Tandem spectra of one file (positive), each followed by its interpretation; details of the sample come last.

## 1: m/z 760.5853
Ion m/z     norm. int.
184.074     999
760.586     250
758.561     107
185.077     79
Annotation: [M+H]+ of PC 34:1, C42H82NO8P (rule-based lipid annotation). Only the total of carbons and double bonds is known. RT = 9.2 min

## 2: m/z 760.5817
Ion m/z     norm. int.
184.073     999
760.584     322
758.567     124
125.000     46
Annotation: Lipid: PC 34:1 (C42H82NO8P, [M+H]+). Only the total of carbons and double bonds is known. RT = 9.3 min.
Assigned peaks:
125.000 C2H6O4P+
184.073 C5H15NO4P+
760.584 C42H83NO8P+ precursor

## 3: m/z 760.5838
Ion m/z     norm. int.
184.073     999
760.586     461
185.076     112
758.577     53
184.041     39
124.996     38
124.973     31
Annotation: PC 34:1, C42H82NO8P, [M+H]+; phosphatidylcholine by its class-specific fragments. RT = 9.8 min.
Assigned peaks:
184.073 C5H15NO4P+
760.586 C42H83NO8P+ precursor

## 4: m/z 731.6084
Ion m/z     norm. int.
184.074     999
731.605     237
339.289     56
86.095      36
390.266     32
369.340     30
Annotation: sphingomyelin; SM 36:1;O2; C41H83N2O6P; [M+H]+. Only the total of carbons and double bonds is known. RT = 9.8 min

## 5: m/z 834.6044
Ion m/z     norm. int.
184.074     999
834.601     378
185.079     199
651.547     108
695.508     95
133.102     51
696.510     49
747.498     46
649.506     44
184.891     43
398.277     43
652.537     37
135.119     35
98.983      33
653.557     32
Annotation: Level 3: PC 40:6 | C48H84NO8P | [M+H]+. RT = 10.0 min.
Assigned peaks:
133.102 C10H13+
184.074 C12H10NO+
747.498 C43H72O8P+ (C5H13N lost)
834.601 C48H85NO8P+ precursor

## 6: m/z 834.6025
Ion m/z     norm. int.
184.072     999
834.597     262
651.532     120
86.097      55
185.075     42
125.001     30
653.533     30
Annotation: phosphatidylcholine; PC 40:6; C48H84NO8P; [M+H]+. RT = 10.0 min.
Assigned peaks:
86.097 C5H12N+
184.072 C5H15NO4P+
834.597 C48H85NO8P+ precursor

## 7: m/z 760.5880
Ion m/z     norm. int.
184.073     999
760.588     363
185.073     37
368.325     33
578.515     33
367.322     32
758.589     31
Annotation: Likely formula C42H82NO8P ([M+H]+, ion C42H83NO8P+). Likely class: Glycerophospholipids. Confidence 1.00. RT = 10.4 min.
Assigned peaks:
184.073 C5H15NO4P+
760.588 C42H83NO8P+ precursor

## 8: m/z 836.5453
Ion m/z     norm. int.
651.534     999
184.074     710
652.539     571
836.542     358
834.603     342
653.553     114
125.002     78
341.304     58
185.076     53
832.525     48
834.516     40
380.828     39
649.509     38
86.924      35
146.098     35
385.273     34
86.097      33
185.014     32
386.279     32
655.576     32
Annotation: Level 3: PS 40:6 | C46H78NO10P | [M+H]+. RT = 10.6 min.
Assigned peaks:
341.304 C21H41O3+
652.539 C39H75NO4P+
653.553 C43H73O4+
836.542 C46H79NO10P+ precursor

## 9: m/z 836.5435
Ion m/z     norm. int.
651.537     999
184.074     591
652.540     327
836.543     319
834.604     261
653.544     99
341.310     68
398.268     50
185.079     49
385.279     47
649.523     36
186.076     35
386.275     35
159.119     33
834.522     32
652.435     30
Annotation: Level 3: PS 40:6 | C46H78NO10P | [M+H]+. Sum composition; the individual chains are not resolved. RT = 10.6 min

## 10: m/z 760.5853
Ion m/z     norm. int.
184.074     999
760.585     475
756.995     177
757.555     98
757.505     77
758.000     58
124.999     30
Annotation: [M+H]+ of PC 34:1, C42H82NO8P (rule-based lipid annotation). RT = 10.7 min.
Assigned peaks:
184.074 C5H15NO4P+
760.585 C42H83NO8P+ precursor

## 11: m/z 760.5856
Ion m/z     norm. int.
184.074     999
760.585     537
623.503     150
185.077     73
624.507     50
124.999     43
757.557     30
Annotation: Fragments are those of a phosphatidylcholine. Mass fits PC 34:1, C42H82NO8P, as [M+H]+. RT = 10.9 min.
Assigned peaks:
124.999 C2H6O4P+
760.585 C42H83NO8P+ precursor

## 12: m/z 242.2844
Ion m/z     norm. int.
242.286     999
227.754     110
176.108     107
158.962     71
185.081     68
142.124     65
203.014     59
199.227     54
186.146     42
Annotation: Not annotated. RT = 11.1 min

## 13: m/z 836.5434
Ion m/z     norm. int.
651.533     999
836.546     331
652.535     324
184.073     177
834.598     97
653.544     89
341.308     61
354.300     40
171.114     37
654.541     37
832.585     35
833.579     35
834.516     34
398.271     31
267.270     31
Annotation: Likely formula C46H78NO10P ([M+H]+, ion C46H79NO10P+). Likely class: Glycerophospholipids. Confidence 0.96. RT = 11.1 min.
Assigned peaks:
184.073 C5H15NO4P+
354.300 C21H40NO3+
836.546 C46H79NO10P+ precursor

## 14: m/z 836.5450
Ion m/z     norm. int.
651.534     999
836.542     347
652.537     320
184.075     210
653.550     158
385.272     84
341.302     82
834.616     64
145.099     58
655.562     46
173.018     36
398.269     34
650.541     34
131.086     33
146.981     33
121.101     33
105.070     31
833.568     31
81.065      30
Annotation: Likely formula C46H78NO10P ([M+H]+, ion C46H79NO10P+). Likely class: Glycerophospholipids. Confidence 0.93. RT = 11.2 min.
Assigned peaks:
184.075 C12H10NO+
341.302 C21H41O3+
653.550 C43H73O4+
655.562 C43H75O4+
836.542 C46H79NO10P+ precursor

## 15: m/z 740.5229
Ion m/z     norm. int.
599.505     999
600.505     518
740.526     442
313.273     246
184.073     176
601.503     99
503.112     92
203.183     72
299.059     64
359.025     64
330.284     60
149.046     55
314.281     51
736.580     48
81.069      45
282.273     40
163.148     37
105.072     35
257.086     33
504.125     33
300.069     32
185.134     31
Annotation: Ion formula C41H75NO8P+; adduct and structure open. Likely class: Glycerophospholipids. Confidence 1.00. RT = 11.2 min.
Assigned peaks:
81.069 C6H9+
184.073 C5H15NO4P+
313.273 C19H37O3+
599.505 C39H67O4+
600.505 C35H71NO4P+
740.526 C41H75NO8P+ precursor

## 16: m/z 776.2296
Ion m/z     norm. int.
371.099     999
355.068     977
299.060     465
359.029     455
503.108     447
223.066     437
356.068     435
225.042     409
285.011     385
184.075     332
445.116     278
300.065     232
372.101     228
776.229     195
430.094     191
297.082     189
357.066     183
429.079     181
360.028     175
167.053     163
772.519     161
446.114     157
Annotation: No confident match or formula. RT = 11.2 min

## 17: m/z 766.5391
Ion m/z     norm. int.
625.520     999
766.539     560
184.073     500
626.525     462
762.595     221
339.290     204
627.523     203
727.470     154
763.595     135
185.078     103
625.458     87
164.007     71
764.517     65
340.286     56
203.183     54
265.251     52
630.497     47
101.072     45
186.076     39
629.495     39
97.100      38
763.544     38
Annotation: Ion formula C43H77NO8P+; adduct and structure open. Likely class: Glycerophospholipids. Confidence 0.98. RT = 11.3 min.
Assigned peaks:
184.073 C5H15NO4P+
265.251 C18H33O+
339.290 C21H39O3+
625.458 C36H66O6P+
625.520 C41H69O4+
630.497 C39H69NO3P+
766.539 C43H77NO8P+ precursor

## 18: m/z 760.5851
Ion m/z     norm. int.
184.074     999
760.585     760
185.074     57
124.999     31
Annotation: [M+H]+ of PC 34:1, C42H82NO8P (rule-based lipid annotation). RT = 11.5 min.
Assigned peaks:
184.074 C5H15NO4P+
760.585 C42H83NO8P+ precursor

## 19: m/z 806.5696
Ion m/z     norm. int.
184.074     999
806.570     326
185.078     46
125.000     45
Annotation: [M+H]+ of PC 38:6, C46H80NO8P. Confidence 0.96. RT = 11.5 min.
Assigned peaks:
125.000 C2H6O4P+
184.074 C5H15NO4P+
806.570 C46H81NO8P+ precursor

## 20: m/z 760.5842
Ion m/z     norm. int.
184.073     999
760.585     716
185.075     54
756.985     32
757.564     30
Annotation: [M+H]+ of PC 34:1, C42H82NO8P (rule-based lipid annotation). RT = 12.0 min.
Assigned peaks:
184.073 C5H15NO4P+
760.585 C42H83NO8P+ precursor

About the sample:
Organism or sample type: Mus musculus
MS platform: maXis
Health: autism spectrum disorder model
Dataset: CalTech murine model autism study 1st set
